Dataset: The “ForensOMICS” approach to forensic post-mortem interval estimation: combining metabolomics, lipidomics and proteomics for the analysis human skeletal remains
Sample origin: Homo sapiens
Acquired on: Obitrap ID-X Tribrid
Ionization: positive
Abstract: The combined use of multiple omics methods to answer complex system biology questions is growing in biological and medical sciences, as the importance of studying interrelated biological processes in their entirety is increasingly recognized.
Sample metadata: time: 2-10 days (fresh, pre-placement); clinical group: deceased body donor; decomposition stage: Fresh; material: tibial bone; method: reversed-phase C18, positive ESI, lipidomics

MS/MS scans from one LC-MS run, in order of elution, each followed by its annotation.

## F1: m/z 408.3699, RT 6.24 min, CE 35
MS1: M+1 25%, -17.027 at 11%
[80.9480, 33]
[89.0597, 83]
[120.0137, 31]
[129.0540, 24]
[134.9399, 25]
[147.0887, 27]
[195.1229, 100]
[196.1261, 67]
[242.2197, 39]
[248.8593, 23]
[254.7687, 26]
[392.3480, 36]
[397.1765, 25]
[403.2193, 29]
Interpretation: No confident match or formula.

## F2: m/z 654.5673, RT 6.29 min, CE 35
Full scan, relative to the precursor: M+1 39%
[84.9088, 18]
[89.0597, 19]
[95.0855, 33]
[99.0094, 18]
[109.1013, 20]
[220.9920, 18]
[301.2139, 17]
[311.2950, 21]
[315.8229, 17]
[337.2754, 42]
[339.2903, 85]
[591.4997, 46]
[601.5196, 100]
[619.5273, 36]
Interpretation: Composition C39H76NO6+; not identified further. Estimated probability 0.90.
Assigned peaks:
- 95.0855 C7H11+
- 109.1013 C8H13+
- 311.2950 C20H39O2+
- 337.2754 C24H35N+•
- 339.2903 C21H39O3+
- 591.4997 C37H67O5+
- 601.5196 C39H69O4+

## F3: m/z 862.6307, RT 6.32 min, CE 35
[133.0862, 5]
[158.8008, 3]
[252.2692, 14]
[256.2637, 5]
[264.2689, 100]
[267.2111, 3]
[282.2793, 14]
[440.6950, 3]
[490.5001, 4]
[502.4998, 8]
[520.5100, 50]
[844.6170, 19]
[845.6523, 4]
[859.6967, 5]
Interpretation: Hex2Cer 18:1;O2/16:0, C46H87NO13, [M+H]+ (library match). Compound class: dihexosylceramide.
Assigned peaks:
- 252.2692 C17H34N+
- 256.2637 C16H34NO+
- 264.2689 C18H34N+
- 282.2793 C18H36NO+
- 502.4998 C34H64NO+
- 520.5100 C34H66NO2+
- 844.6170 C46H86NO12+

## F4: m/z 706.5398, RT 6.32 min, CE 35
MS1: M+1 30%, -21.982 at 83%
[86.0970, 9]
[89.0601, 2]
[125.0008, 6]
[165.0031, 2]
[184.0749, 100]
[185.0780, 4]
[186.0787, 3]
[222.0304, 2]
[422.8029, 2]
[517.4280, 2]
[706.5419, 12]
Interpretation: [M+H]+ of PC 30:0, C38H76NO8P (rule-based lipid annotation).
Assigned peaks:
- 86.0970 C5H12N+
- 125.0008 C2H6O4P+
- 184.0749 C12H10NO+
- 706.5419 C38H77NO8P+ (precursor)

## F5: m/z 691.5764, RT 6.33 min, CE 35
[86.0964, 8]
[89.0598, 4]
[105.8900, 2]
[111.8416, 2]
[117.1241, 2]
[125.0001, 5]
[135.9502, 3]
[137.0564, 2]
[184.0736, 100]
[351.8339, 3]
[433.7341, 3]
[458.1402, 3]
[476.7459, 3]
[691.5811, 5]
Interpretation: Likely formula C38H79N2O6P ([M+H]+, ion C38H80N2O6P+). Likely class: Sphingolipids. Estimated probability 0.91.
Assigned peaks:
- 86.0964 C5H12N+
- 125.0001 C2H6O4P+
- 184.0736 C5H15NO4P+
- 691.5811 C38H80N2O6P+ (precursor)
